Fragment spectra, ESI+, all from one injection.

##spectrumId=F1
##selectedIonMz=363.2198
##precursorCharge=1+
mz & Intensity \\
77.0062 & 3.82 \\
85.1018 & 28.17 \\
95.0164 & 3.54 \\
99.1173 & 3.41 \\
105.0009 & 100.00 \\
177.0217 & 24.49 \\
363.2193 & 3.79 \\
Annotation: Likely formula C18H34O5S ([M+H]+, ion C18H35O5S+). (p = 0.98). RT = 6.5 min.
Candidates for C18H34O5S [M+H]+, with the chance of each: CCCCCCCCCCCCOC(=O)CCS(=O)CCC(=O)O (in silico): 0.12; none of these: 0.88
Fragment ions: 363.2193 C18H35O5S+ (precursor); 177.0217 C6H9O4S+; 105.0009 C3H5O2S+; 85.1018 C6H13+

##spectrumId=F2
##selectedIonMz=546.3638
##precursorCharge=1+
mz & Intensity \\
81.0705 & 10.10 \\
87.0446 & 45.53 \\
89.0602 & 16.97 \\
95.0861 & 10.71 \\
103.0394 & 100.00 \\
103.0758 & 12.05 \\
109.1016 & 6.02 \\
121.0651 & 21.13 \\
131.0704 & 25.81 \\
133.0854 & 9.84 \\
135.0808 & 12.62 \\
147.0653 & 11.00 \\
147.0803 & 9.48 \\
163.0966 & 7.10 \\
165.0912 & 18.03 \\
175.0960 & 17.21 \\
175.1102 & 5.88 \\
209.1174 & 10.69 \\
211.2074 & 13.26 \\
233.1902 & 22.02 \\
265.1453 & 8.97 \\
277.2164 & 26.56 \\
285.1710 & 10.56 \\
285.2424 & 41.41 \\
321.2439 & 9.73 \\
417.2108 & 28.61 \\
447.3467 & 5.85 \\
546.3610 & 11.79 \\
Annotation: Likely formula C28H48O9 ([M+NH4]+, ion C28H52NO9+). (p = 0.96). RT = 6.5 min.
Candidates for C28H48O9 [M+NH4]+, with the chance of each: CC(C)(C)CC(C)(C)c1ccc(OCCOCCOCCOCCOCCOCCOCC(=O)O)cc1 (in silico): 0.22; CCCCCCCCc1ccc(OCCOCCOCCOCCOCCOCCOCC(=O)O)cc1: 0.06; none of these: 0.72
Fragment ions: 546.3610 C28H52NO9+ (precursor); 321.2439 C20H33O3+; 285.2424 C17H33O3+; 285.1710 C15H25O5+; 277.2164 C18H29O2+; 233.1902 C16H25O+; 209.1174 C12H17O3+; 175.0960 C8H15O4+; 165.0912 C10H13O2+; 163.0966 C7H15O4+; 147.0803 C10H11O+; 147.0653 C6H11O4+; 135.0808 C9H11O+; 133.0854 C6H13O3+; 131.0704 C6H11O3+; 121.0651 C8H9O+; 109.1016 C8H13+; 103.0758 C5H11O2+; 103.0394 C4H7O3+; 95.0861 C7H11+; 89.0602 C4H9O2+; 87.0446 C4H7O2+; 81.0705 C6H9+

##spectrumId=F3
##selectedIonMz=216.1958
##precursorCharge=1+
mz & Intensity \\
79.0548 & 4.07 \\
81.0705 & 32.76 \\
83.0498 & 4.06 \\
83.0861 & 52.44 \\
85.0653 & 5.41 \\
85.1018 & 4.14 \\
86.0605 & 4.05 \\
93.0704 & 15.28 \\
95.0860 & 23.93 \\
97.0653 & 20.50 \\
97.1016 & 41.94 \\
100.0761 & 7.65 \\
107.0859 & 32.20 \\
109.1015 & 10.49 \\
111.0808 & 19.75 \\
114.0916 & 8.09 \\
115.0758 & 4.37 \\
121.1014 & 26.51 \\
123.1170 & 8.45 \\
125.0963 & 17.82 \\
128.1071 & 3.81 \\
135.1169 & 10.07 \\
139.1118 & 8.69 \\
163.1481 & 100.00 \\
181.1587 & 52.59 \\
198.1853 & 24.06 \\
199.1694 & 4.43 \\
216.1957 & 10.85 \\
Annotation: Ion formula C12H26NO2+; adduct and structure open. (p = 1.00). RT = 6.4 min.
Fragment ions: 216.1957 C12H26NO2+ (precursor); 199.1694 C12H23O2+; 198.1853 C12H24NO+; 181.1587 C12H21O+; 163.1481 C12H19+; 139.1118 C9H15O+; 135.1169 C10H15+; 123.1170 C9H15+; 121.1014 C9H13+; 115.0758 C6H11O2+; 114.0916 C6H12NO+; 111.0808 C7H11O+; 109.1015 C8H13+; 107.0859 C8H11+; 100.0761 C5H10NO+; 97.1016 C7H13+; 97.0653 C6H9O+; 95.0860 C7H11+; 93.0704 C7H9+; 86.0605 C4H8NO+; 85.1018 C6H13+; 85.0653 C5H9O+; 83.0861 C6H11+; 83.0498 C5H7O+; 81.0705 C6H9+; 79.0548 C6H7+

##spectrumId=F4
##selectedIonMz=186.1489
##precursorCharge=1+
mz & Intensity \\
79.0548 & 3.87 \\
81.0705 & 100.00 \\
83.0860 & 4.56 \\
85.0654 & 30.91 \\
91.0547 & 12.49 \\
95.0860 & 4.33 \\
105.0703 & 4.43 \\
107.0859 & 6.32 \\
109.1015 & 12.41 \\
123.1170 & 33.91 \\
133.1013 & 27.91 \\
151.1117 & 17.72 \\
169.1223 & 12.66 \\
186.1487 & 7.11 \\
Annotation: Ion formula C10H20NO2+; adduct and structure open. (p = 1.00). RT = 6.4 min.
Fragment ions: 186.1487 C10H20NO2+ (precursor); 169.1223 C10H17O2+; 151.1117 C10H15O+; 133.1013 C10H13+; 123.1170 C9H15+; 109.1015 C8H13+; 107.0859 C8H11+; 105.0703 C8H9+; 95.0860 C7H11+; 91.0547 C7H7+; 85.0654 C5H9O+; 83.0860 C6H11+; 81.0705 C6H9+

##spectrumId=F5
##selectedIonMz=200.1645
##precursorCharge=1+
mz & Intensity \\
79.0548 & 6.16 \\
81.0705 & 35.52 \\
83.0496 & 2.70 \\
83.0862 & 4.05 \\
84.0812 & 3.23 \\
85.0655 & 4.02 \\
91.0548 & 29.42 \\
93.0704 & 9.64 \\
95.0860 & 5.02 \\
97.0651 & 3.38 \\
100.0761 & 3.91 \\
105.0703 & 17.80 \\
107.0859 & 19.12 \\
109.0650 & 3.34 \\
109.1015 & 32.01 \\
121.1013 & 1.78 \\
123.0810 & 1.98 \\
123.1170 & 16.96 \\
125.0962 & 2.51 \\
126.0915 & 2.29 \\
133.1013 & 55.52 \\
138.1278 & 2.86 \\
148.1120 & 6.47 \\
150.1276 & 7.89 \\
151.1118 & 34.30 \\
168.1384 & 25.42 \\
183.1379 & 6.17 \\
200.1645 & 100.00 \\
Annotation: Ion formula C11H22NO2+; adduct and structure open. (p = 1.00). RT = 6.4 min.
Fragment ions: 200.1645 C11H22NO2+ (precursor); 183.1379 C11H19O2+; 168.1384 C10H18NO+; 151.1118 C10H15O+; 150.1276 C10H16N+; 148.1120 C10H14N+; 138.1278 C9H16N+; 133.1013 C10H13+; 126.0915 C7H12NO+; 125.0962 C8H13O+; 123.1170 C9H15+; 109.1015 C8H13+; 109.0650 C7H9O+; 107.0859 C8H11+; 105.0703 C8H9+; 100.0761 C5H10NO+; 97.0651 C6H9O+; 95.0860 C7H11+; 93.0704 C7H9+; 91.0548 C7H7+; 85.0655 C5H9O+; 84.0812 C5H10N+; 83.0862 C6H11+; 83.0496 C5H7O+; 81.0705 C6H9+; 79.0548 C6H7+

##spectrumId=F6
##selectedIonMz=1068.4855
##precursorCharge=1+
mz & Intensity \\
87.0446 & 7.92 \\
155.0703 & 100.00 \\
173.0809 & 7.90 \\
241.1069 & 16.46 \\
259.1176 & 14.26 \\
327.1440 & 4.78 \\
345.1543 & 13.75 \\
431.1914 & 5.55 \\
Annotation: Likely formula C48H74O25 ([M+NH4]+, ion C48H78NO25+). Likely class: Carboxylic acids and derivatives. (p = 0.90). RT = 6.6 min.
Candidates for C48H74O25 [M+NH4]+, with the chance of each: CC(O)CC(=O)OC(C)CC(=O)OC(C)CC(=O)OC(C)CC(=O)OC(C)CC(=O)OC(C)CC(=O)OC(C)CC(=O)OC(C)CC(=O)OC(C)CC(=O)OC(C)CC(=O)OC(C)CC(=O)OC(C)CC(=O)O (in silico): 0.21; none of these: 0.79
Fragment ions: 431.1914 C20H31O10+; 345.1543 C16H25O8+; 327.1440 C16H23O7+; 259.1176 C12H19O6+; 241.1069 C12H17O5+; 173.0809 C8H13O4+; 155.0703 C8H11O3+; 87.0446 C4H7O2+

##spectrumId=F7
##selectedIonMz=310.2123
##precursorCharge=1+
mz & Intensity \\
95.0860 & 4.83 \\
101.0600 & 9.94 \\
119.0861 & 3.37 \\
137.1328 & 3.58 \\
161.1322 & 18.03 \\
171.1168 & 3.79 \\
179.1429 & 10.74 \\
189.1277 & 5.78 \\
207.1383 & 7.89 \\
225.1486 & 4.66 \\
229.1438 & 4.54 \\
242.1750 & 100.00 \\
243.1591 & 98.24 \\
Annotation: Likely formula C16H27N3O3 ([M+H]+, ion C16H28N3O3+). (p = 0.81). RT = 6.1 min.
Fragment ions: 242.1750 C13H24NO3+; 225.1486 C13H21O3+; 207.1383 C13H19O2+; 189.1277 C13H17O+; 179.1429 C12H19O+; 161.1322 C12H17+; 101.0600 C5H9O2+; 95.0860 C7H11+

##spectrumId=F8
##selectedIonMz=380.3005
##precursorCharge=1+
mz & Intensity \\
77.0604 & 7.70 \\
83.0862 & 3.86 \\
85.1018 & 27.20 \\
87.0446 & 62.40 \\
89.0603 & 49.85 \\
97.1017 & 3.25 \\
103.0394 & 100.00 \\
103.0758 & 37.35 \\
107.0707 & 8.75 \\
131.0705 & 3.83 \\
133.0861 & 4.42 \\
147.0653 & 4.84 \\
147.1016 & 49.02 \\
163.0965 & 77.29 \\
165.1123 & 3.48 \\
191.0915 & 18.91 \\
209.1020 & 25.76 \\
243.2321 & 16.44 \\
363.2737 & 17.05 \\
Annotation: Likely formula C19H38O6 ([M+NH4]+, ion C19H42NO6+). Likely class: Carboxylic acids and derivatives. (p = 0.96). RT = 6.3 min.
Candidates for C19H38O6 [M+NH4]+, with the chance of each: 2-[2-[2-(2-undecoxyethoxy)ethoxy]ethoxy]acetic acid, CCCCCCCCCCCOCCOCCOCCOCC(=O)O: 0.41; none of these: 0.59
Fragment ions: 243.2321 C15H31O2+; 209.1020 C8H17O6+; 191.0915 C8H15O5+; 163.0965 C7H15O4+; 147.1016 C7H15O3+; 147.0653 C6H11O4+; 133.0861 C6H13O3+; 107.0707 C4H11O3+; 103.0758 C5H11O2+; 103.0394 C4H7O3+; 89.0603 C4H9O2+; 87.0446 C4H7O2+; 85.1018 C6H13+; 77.0604 C3H9O2+

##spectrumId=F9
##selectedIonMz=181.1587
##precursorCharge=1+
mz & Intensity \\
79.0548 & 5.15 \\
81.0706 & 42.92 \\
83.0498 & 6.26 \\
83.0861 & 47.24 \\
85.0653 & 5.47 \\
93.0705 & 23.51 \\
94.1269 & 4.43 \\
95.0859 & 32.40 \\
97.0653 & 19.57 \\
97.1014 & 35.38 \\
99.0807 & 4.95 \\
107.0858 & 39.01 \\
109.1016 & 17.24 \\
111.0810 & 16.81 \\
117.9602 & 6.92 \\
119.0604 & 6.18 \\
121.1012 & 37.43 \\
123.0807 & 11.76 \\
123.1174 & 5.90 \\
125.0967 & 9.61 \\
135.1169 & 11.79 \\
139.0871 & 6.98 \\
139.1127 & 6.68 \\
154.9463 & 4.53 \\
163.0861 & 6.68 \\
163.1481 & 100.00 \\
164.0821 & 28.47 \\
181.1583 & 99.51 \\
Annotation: Ion formula C12H21O+; adduct and structure open. (p = 1.00) May be an in-source fragment of F3. RT = 6.4 min.
Fragment ions: 181.1583 C12H21O+ (precursor); 163.1481 C12H19+; 139.1127 C9H15O+; 135.1169 C10H15+; 125.0967 C8H13O+; 123.1174 C9H15+; 123.0807 C8H11O+; 121.1012 C9H13+; 111.0810 C7H11O+; 109.1016 C8H13+; 107.0858 C8H11+; 99.0807 C6H11O+; 97.1014 C7H13+; 97.0653 C6H9O+; 95.0859 C7H11+; 93.0705 C7H9+; 85.0653 C5H9O+; 83.0861 C6H11+; 83.0498 C5H7O+; 81.0706 C6H9+; 79.0548 C6H7+

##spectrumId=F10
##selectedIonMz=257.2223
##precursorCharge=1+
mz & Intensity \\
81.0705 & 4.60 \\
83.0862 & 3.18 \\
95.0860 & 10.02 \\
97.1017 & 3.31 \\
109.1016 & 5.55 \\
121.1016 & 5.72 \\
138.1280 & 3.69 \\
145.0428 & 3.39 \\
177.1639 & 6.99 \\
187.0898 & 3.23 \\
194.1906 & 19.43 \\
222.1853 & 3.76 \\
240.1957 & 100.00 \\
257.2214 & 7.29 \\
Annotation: Likely formula C14H28N2O2 ([M+H]+, ion C14H29N2O2+). Likely class: Fatty Acyls. (p = 0.80). RT = 6.6 min.
Candidates, with the chance of each: tetradecanediamide, NC(=O)CCCCCCCCCCCCC(N)=O as [M+H]+: 0.44; 13-cyanotridecanoic acid, N#CCCCCCCCCCCCCC(=O)O as [M+NH4]+: 0.07; none of these: 0.49
Fragment ions: 257.2214 C14H29N2O2+ (precursor); 240.1957 C14H26NO2+; 194.1906 C13H24N+; 177.1639 C13H21+; 121.1016 C9H13+; 109.1016 C8H13+; 95.0860 C7H11+; 81.0705 C6H9+

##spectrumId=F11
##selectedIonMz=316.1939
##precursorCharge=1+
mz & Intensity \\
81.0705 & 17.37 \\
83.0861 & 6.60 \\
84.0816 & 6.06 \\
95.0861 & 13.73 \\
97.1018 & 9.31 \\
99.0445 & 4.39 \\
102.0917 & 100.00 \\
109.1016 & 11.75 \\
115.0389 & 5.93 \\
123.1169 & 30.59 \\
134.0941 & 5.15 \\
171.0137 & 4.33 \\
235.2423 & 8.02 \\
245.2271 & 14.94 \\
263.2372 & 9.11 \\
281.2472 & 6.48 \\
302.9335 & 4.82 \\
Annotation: Formula only (level 4): C16H29NO3S, [M+H]+. RT = 6.5 min.
Fragment ions: 123.1169 C9H15+; 115.0389 C5H7O3+; 109.1016 C8H13+; 102.0917 C5H12NO+; 99.0445 C5H7O2+; 97.1018 C7H13+; 95.0861 C7H11+; 84.0816 C5H10N+; 83.0861 C6H11+; 81.0705 C6H9+

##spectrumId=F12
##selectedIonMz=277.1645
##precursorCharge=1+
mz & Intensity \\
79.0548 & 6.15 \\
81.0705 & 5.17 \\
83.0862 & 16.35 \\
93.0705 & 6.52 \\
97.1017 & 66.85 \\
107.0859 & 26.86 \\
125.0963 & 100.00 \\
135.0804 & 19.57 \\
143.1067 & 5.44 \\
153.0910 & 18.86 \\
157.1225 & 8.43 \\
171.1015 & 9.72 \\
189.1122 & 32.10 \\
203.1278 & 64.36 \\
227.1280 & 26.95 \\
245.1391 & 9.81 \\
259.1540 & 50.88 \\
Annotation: Likely formula C13H24O6 ([M+H]+, ion C13H25O6+). (p = 0.99). RT = 6.1 min.
Candidates for C13H24O6 [M+H]+, with the chance of each: 9-O-(2,3-dihydroxypropyl) 1-O-methyl nonanedioate, COC(=O)CCCCCCCC(=O)OCC(O)CO (in silico): 0.14; none of these: 0.86
Fragment ions: 259.1540 C13H23O5+; 245.1391 C12H21O5+; 227.1280 C12H19O4+; 203.1278 C10H19O4+; 189.1122 C9H17O4+; 171.1015 C9H15O3+; 157.1225 C9H17O2+; 143.1067 C8H15O2+; 135.0804 C9H11O+; 125.0963 C8H13O+; 107.0859 C8H11+; 97.1017 C7H13+; 93.0705 C7H9+; 83.0862 C6H11+; 81.0705 C6H9+; 79.0548 C6H7+

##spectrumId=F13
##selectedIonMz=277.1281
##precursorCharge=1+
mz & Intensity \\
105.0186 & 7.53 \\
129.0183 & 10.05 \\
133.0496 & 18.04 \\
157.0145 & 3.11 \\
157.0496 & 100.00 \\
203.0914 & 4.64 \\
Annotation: Level 2: Triethyl citrate | C12H20O7 | [M+H]+ | C(C)OC(=O)C(O)(CC(=O)OCC)CC(=O)OCC A positional isomer or stereoisomer could give the same spectrum. RT = 6.5 min.
Fragment ions: 203.0914 C9H15O5+; 157.0496 C7H9O4+; 133.0496 C5H9O4+; 129.0183 C5H5O4+; 105.0186 C3H5O4+

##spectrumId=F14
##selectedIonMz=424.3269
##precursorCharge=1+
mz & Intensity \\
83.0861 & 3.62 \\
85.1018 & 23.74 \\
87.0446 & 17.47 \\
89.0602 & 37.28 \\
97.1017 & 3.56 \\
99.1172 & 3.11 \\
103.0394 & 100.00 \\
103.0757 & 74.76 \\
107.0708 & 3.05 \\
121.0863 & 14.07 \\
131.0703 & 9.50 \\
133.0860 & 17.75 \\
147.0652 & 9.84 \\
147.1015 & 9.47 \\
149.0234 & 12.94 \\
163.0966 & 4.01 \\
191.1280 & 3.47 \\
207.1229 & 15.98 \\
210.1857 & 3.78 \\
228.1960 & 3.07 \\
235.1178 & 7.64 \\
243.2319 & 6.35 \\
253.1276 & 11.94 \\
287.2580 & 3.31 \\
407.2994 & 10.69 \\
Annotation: Likely formula C21H42O7 ([M+NH4]+, ion C21H46NO7+). (p = 0.95). RT = 6.4 min.
Candidates for C21H42O7 [M+NH4]+, with the chance of each: CCCCCCCCCCCOCCOCCOCCOCCOCC(=O)O: 0.50; none of these: 0.50
Fragment ions: 243.2319 C15H31O2+; 207.1229 C9H19O5+; 163.0966 C7H15O4+; 147.1015 C7H15O3+; 147.0652 C6H11O4+; 133.0860 C6H13O3+; 131.0703 C6H11O3+; 121.0863 C5H13O3+; 103.0757 C5H11O2+; 103.0394 C4H7O3+; 89.0602 C4H9O2+; 87.0446 C4H7O2+; 85.1018 C6H13+

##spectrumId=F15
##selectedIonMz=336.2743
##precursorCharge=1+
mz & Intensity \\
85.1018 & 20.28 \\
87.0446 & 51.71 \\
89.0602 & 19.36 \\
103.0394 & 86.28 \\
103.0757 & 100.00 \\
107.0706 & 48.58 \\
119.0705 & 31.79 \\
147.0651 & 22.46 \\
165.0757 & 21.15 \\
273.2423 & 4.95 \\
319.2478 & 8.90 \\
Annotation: Likely formula C17H34O5 ([M+NH4]+, ion C17H38NO5+). (p = 0.88). RT = 6.1 min.
Candidates for C17H34O5 [M+NH4]+, with the chance of each: 2-[2-(2-undecoxyethoxy)ethoxy]acetic acid, CCCCCCCCCCCOCCOCCOCC(=O)O: 0.43; none of these: 0.57
Fragment ions: 319.2478 C17H35O5+; 273.2423 C16H33O3+; 165.0757 C6H13O5+; 147.0651 C6H11O4+; 119.0705 C5H11O3+; 107.0706 C4H11O3+; 103.0757 C5H11O2+; 103.0394 C4H7O3+; 87.0446 C4H7O2+; 85.1018 C6H13+

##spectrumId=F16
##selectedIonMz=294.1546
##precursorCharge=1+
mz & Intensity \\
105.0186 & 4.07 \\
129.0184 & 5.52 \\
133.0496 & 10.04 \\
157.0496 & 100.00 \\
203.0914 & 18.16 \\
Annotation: Neutral formula C12H20O7 ([M+NH4]+); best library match Triethyl citrate, SMILES CCOC(=O)CC(O)(CC(=O)OCC)C(=O)OCC. Compound class: Organic acids and derivatives / Carboxylic acids and derivatives. RT = 6.5 min.
Fragment ions: 203.0914 C9H15O5+; 157.0496 C7H9O4+; 133.0496 C5H9O4+; 129.0184 C5H5O4+; 105.0186 C3H5O4+

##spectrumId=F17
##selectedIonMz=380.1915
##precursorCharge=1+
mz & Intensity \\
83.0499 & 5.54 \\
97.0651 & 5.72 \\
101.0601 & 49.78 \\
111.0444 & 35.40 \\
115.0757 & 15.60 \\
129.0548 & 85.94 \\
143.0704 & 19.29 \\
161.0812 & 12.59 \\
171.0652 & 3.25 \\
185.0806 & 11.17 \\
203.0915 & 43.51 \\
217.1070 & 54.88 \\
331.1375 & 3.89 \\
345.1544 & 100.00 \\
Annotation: Likely formula C16H26O9 ([M+NH4]+, ion C16H30NO9+). Likely class: Glycerolipids. (p = 0.98). RT = 6.5 min.
Fragment ions: 345.1544 C16H25O8+; 217.1070 C10H17O5+; 203.0915 C9H15O5+; 185.0806 C9H13O4+; 161.0812 C7H13O4+; 143.0704 C7H11O3+; 129.0548 C6H9O3+; 115.0757 C6H11O2+; 111.0444 C6H7O2+; 101.0601 C5H9O2+; 97.0651 C6H9O+; 83.0499 C5H7O+

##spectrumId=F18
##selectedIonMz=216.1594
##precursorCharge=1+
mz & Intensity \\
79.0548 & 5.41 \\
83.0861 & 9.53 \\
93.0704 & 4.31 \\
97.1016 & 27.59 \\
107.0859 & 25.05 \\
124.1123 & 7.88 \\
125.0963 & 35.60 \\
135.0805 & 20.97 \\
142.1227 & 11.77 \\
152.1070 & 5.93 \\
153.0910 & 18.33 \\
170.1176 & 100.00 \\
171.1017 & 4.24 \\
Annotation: Likely formula C11H21NO3 ([M+H]+, ion C11H22NO3+). Likely class: Fatty Acyls. (p = 0.97). RT = 6.1 min.
Candidates for C11H21NO3 [M+H]+, with the chance of each: ethyl 9-amino-9-oxononanoate, CCOC(=O)CCCCCCCC(N)=O: 0.24; none of these: 0.76
Fragment ions: 171.1017 C9H15O3+; 170.1176 C9H16NO2+; 153.0910 C9H13O2+; 152.1070 C9H14NO+; 142.1227 C8H16NO+; 135.0805 C9H11O+; 125.0963 C8H13O+; 124.1123 C8H14N+; 107.0859 C8H11+; 97.1016 C7H13+; 93.0704 C7H9+; 83.0861 C6H11+; 79.0548 C6H7+

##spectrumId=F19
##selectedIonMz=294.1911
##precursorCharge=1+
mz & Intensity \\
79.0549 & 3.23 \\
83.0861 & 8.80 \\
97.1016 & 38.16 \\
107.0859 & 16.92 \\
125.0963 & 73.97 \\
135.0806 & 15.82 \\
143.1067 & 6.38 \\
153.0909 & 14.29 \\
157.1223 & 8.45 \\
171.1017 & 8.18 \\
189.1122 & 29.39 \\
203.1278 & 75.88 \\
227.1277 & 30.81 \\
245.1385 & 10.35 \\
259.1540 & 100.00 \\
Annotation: Likely formula C13H24O6 ([M+NH4]+, ion C13H28NO6+). (p = 0.98). RT = 6.1 min.
Candidates for C13H24O6 [M+NH4]+, with the chance of each: 9-O-(2,3-dihydroxypropyl) 1-O-methyl nonanedioate, COC(=O)CCCCCCCC(=O)OCC(O)CO (in silico): 0.09; COC(=O)CCCCCCCC(=O)OC(CO)CO (in silico): 0.03; none of these: 0.88
Fragment ions: 259.1540 C13H23O5+; 245.1385 C12H21O5+; 227.1277 C12H19O4+; 203.1278 C10H19O4+; 189.1122 C9H17O4+; 157.1223 C9H17O2+; 153.0909 C9H13O2+; 143.1067 C8H15O2+; 135.0806 C9H11O+; 125.0963 C8H13O+; 107.0859 C8H11+; 97.1016 C7H13+; 83.0861 C6H11+

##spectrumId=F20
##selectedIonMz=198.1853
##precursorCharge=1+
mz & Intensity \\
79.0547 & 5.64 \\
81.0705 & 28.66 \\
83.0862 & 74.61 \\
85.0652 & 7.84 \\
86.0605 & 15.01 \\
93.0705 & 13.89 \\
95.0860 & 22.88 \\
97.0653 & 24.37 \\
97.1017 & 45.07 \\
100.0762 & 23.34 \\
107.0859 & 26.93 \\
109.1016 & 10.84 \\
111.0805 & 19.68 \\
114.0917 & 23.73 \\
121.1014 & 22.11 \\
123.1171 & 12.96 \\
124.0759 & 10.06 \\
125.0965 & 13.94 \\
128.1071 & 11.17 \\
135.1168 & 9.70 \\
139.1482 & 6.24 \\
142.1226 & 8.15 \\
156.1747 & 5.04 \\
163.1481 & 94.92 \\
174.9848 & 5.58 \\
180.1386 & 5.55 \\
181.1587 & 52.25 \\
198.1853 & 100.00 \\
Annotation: Ion formula C12H24NO+; adduct and structure open. (p = 1.00). RT = 6.4 min.
Fragment ions: 198.1853 C12H24NO+ (precursor); 181.1587 C12H21O+; 163.1481 C12H19+; 156.1747 C10H22N+; 142.1226 C8H16NO+; 139.1482 C10H19+; 135.1168 C10H15+; 128.1071 C7H14NO+; 125.0965 C8H13O+; 123.1171 C9H15+; 121.1014 C9H13+; 114.0917 C6H12NO+; 111.0805 C7H11O+; 109.1016 C8H13+; 107.0859 C8H11+; 100.0762 C5H10NO+; 97.1017 C7H13+; 97.0653 C6H9O+; 95.0860 C7H11+; 93.0705 C7H9+; 86.0605 C4H8NO+; 85.0652 C5H9O+; 83.0862 C6H11+; 81.0705 C6H9+; 79.0547 C6H7+

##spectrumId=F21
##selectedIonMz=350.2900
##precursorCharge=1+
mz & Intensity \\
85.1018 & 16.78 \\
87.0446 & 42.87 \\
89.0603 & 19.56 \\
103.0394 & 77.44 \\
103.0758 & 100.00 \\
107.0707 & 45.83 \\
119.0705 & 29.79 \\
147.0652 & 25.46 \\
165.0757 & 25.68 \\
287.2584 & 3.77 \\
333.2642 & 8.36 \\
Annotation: Likely formula C18H36O5 ([M+NH4]+, ion C18H40NO5+). (p = 0.97). RT = 6.6 min.
Fragment ions: 333.2642 C18H37O5+; 165.0757 C6H13O5+; 147.0652 C6H11O4+; 119.0705 C5H11O3+; 107.0707 C4H11O3+; 103.0758 C5H11O2+; 103.0394 C4H7O3+; 87.0446 C4H7O2+; 85.1018 C6H13+

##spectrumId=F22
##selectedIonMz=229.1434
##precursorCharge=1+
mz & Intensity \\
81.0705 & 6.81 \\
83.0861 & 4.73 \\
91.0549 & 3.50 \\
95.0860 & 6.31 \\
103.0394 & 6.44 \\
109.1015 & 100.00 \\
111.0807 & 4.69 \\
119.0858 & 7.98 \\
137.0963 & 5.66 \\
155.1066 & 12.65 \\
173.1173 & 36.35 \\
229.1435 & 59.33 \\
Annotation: Ion formula C12H21O4+; adduct and structure open. (p = 1.00). RT = 6.3 min.
Fragment ions: 229.1435 C12H21O4+ (precursor); 173.1173 C9H17O3+; 155.1066 C9H15O2+; 137.0963 C9H13O+; 119.0858 C9H11+; 111.0807 C7H11O+; 109.1015 C8H13+; 103.0394 C4H7O3+; 95.0860 C7H11+; 83.0861 C6H11+; 81.0705 C6H9+

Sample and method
Acquired on: Q Exactive
Study design: Marine dissolved organic matter from surface seawater at a pier was analysed by two-dimensional LC-MS/MS. Fractions from the first-dimension separation and pooled samples were measured, with blanks for background.
Run type: blank
Method: basic mobile phase
Project: 2D-DOM I
Keywords: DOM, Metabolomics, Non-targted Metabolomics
